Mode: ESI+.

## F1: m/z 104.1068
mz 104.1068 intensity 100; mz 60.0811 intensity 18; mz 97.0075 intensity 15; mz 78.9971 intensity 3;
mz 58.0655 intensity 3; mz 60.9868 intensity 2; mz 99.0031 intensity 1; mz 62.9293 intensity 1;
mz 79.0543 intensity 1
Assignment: Ion formula C5H14NO+; adduct and structure open. Likely class: Organonitrogen compounds. Possibly formed in the source. Confidence 1.00. RT = 4.2 min

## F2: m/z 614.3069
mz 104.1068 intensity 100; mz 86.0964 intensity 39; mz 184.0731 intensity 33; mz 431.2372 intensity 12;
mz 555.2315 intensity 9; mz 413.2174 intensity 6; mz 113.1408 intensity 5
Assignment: C28H50NNaO10P+; most likely C28H50NO10P as [M+Na]+. No structure assigned. Likely class: Fatty Acyls. Confidence 0.96. RT = 4.2 min.
Structure candidates for C28H50NO10P [M+Na]+, most likely first: 2-(prostaglandin H2)-glycero-3-phosphocholine, CCCCCC(O)C=CC1C2CC(OO2)C1CC=CCCCC(=O)OC(CO)COP(=O)([O-])OCC[N+](C)(C)C (36%) | 2-(prostaglandin E2)-glycero-3-phosphocholine, CCCCCC(O)C=CC1C(O)CC(=O)C1CC=CCCCC(=O)OC(CO)COP(=O)([O-])OCC[N+](C)(C)C (22%) | not listed (42%)

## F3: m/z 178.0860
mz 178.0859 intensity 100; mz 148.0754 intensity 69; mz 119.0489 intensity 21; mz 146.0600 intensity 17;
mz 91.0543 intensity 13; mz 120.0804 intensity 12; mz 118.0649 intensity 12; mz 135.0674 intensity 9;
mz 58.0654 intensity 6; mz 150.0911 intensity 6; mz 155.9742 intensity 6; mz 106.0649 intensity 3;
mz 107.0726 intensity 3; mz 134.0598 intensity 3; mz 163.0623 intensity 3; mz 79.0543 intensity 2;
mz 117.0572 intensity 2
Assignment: Ion formula C10H12NO2+; adduct and structure open. Confidence 0.94. RT = 4.3 min

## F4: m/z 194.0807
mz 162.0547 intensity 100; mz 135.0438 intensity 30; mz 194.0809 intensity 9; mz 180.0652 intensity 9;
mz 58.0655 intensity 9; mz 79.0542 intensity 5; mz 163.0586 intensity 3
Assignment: C10H12NO3+; most likely C10H11NO3 as [M+H]+. No structure assigned. Confidence 0.84. RT = 4.3 min

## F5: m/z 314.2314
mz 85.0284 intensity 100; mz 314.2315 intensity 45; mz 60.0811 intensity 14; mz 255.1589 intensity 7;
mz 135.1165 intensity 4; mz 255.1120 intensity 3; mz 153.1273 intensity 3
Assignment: CAR 10:1, C17H32NO4, [M]+ (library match). Compound class: acylcarnitine. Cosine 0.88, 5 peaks. RT = 4.4 min

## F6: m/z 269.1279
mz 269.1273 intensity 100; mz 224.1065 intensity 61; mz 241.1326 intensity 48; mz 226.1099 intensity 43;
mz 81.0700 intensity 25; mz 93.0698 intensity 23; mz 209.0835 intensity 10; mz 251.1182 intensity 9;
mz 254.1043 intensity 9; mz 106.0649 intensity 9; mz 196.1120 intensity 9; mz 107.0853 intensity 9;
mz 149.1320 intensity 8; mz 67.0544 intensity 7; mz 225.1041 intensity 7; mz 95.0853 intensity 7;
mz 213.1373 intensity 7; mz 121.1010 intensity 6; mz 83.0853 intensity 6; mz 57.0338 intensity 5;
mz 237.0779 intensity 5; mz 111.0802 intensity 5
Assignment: C16H17N2O2+; most likely C16H16N2O2 as [M+H]+. No structure assigned. Confidence 0.85. RT = 4.6 min

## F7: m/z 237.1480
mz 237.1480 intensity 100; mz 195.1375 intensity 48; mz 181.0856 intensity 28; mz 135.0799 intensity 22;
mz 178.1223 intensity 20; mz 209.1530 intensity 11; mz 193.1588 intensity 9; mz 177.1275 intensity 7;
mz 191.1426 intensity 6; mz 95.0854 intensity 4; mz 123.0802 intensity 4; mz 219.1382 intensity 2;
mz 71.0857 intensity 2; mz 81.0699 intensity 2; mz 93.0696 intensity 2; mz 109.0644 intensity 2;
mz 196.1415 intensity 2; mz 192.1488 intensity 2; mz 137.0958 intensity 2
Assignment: Ion formula C14H21O3+; adduct and structure open. Confidence 1.00. RT = 4.7 min

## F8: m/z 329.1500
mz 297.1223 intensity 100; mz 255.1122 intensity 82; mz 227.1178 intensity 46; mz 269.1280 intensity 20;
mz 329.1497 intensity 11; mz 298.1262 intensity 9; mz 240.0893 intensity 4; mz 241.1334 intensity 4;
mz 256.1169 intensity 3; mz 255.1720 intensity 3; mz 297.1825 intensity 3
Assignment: C18H21N2O4+; most likely C18H20N2O4 as [M+H]+. No structure assigned. Confidence 0.92. RT = 4.9 min.
Structure candidates for C18H20N2O4 [M+H]+, most likely first: C=CC1=C(C)C(=O)NC1=Cc1[nH]c(C=O)c(CCC(=O)OC)c1C (7%) | CCC1=C2CCc3c([nH]c(C=O)c3CCC(=O)OC)C=C2NC1=O (7%) | C=CC1=C(C)C(=Cc2[nH]c(C=O)c(CCC(=O)OC)c2C)NC1=O (7%) | not listed (79%)

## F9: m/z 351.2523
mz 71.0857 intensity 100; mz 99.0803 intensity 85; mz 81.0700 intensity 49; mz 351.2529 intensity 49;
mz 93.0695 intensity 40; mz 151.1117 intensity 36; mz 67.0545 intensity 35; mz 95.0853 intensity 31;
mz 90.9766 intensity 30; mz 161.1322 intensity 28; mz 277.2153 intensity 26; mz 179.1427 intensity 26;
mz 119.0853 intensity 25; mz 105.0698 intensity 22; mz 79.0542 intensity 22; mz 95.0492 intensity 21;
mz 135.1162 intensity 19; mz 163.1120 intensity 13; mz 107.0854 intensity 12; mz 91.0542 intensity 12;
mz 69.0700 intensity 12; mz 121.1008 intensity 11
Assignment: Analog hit: FA 18:3;O | [M+H]+ | delta +56.0262 | +C3H4O. Ion C21H35O4+, neutral C21H34O4. The link is tentative. RT = 5.0 min

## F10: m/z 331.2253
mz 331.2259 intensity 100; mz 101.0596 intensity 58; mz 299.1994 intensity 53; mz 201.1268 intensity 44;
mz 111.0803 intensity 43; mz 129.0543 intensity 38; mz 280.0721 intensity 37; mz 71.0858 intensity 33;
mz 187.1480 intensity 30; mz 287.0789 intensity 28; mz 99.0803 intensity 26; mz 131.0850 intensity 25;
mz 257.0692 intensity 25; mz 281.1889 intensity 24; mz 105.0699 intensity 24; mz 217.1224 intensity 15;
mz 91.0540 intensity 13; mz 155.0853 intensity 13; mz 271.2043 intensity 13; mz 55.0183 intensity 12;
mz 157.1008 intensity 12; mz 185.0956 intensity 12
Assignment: Ion formula C21H31O3+; adduct and structure open. Confidence 1.00. RT = 5.5 min

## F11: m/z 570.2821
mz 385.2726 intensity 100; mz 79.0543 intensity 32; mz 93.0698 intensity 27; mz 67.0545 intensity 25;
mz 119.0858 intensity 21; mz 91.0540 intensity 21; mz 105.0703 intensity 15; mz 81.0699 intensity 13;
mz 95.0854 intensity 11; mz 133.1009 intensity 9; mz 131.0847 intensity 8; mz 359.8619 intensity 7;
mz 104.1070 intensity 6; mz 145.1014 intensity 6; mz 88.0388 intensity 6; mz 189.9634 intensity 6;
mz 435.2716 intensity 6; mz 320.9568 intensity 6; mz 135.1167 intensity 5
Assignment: Ion formula C28H45NO9P+; adduct and structure open. Likely class: Glycerophospholipids. Confidence 1.00. RT = 5.9 min

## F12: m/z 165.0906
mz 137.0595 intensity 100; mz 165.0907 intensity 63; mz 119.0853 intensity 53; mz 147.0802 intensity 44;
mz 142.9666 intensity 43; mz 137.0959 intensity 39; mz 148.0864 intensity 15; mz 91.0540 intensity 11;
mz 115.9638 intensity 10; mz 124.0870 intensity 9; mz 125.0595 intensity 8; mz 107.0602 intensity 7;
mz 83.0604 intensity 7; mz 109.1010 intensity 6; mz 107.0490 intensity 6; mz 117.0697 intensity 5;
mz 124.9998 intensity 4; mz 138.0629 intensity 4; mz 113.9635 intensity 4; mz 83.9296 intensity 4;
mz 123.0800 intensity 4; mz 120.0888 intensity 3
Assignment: Ion formula C10H13O2+; adduct and structure open. Confidence 1.00. RT = 6.1 min

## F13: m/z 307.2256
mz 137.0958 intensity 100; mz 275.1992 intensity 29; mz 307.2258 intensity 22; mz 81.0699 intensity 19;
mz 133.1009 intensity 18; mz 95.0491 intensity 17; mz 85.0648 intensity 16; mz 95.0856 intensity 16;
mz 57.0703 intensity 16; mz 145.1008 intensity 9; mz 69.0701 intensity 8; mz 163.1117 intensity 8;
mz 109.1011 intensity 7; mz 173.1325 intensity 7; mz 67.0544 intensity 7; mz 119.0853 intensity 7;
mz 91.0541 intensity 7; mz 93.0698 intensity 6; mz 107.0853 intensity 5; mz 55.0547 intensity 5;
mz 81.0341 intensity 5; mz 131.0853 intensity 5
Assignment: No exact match. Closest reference: FA 18:4 ethyl ester ([M+H]+ 305.2475), shifted by +1.9793 (+O -CH2). Likely C19H30O3, observed as [M+H]+. The formula is firmer than the structure. RT = 6.3 min

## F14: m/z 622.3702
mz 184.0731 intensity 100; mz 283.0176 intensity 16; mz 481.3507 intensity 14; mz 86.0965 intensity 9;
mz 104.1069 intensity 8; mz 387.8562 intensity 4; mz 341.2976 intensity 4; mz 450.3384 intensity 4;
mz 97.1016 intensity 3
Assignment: Ion formula C30H57NO10P+; adduct and structure open. Likely class: Glycerophospholipids. Confidence 0.97. RT = 6.6 min

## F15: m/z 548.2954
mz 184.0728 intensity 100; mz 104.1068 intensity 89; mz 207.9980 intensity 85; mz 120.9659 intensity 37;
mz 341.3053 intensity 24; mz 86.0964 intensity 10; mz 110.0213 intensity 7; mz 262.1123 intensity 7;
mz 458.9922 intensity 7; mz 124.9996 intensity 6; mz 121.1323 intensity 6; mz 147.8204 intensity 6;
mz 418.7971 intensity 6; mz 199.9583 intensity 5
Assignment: Ion formula C24H48NNaO9P+; adduct and structure open. Likely class: Glycerophospholipids. Confidence 0.97. RT = 6.6 min

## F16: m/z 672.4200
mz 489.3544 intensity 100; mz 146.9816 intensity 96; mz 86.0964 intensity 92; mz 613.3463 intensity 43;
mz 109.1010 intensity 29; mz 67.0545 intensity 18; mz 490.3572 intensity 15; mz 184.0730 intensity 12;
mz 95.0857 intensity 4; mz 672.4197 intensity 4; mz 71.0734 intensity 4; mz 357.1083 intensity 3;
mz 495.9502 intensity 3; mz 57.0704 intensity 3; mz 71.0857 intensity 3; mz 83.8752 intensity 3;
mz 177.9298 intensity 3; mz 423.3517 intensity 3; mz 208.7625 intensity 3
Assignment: [M+Na]+ of PC 25:1;O, C33H64NO9P. Confidence 0.95. RT = 7.2 min

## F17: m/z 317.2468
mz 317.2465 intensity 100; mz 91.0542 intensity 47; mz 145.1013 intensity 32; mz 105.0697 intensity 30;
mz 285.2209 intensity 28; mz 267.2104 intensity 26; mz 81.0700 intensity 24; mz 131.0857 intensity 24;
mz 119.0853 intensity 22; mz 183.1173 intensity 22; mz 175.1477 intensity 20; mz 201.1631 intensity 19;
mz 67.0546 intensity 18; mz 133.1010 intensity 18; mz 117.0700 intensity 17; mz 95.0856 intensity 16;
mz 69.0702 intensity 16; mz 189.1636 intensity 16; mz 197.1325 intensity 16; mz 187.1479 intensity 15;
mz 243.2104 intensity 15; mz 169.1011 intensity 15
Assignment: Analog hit: FA 20:4;O | [M+H-H2O]+ | delta +14.0157 | +CH2. Ion formula C21H33O2+. Suggests one more CH2 (methylated form or homolog). The scaffold is a hypothesis. RT = 7.5 min

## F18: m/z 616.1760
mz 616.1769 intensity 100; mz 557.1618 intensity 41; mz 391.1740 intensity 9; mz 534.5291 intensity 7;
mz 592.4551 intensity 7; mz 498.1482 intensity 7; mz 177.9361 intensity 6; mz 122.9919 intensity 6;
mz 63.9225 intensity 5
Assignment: No confident match or formula. RT = 7.6 min

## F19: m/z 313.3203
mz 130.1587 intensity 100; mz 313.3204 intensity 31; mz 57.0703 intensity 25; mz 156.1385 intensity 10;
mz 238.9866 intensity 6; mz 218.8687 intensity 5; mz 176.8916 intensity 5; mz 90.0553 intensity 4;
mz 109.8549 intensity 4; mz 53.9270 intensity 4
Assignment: C19H41N2O+; most likely C19H40N2O as [M+H]+. No structure assigned. Likely class: Organic carbonic acids and derivatives. Confidence 0.97. RT = 8.1 min.
Structure candidates for C19H40N2O [M+H]+, most likely first: 1,1-dibutyl-3-decylurea, CCCCCCCCCCNC(=O)N(CCCC)CCCC (28%) | not listed (72%)

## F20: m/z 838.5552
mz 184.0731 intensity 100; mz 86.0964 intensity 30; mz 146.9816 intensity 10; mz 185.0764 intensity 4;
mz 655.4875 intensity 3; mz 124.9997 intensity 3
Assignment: Ion formula C46H81NO10P+; adduct and structure open. Likely class: Glycerophospholipids. Confidence 0.97. RT = 8.2 min

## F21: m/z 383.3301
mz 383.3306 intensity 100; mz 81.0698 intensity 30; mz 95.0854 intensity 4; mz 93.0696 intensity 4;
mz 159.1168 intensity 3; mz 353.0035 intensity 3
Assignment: Ion formula C27H43O+; adduct and structure open. Likely class: Steroids and steroid derivatives. Confidence 1.00. RT = 9.4 min

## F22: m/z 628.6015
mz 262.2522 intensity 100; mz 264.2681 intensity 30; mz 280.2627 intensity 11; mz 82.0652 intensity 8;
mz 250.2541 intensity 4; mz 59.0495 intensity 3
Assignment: Ion formula C42H78NO2+; adduct and structure open. Confidence 1.00. RT = 9.8 min

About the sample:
Organism: Mus musculus
MS platform: Q Exactive
Preparation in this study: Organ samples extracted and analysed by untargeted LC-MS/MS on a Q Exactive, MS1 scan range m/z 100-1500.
Material: blood
Sex: female
Title: ABX 3D Mouse Plates 22-28
Tags: 3DMouse
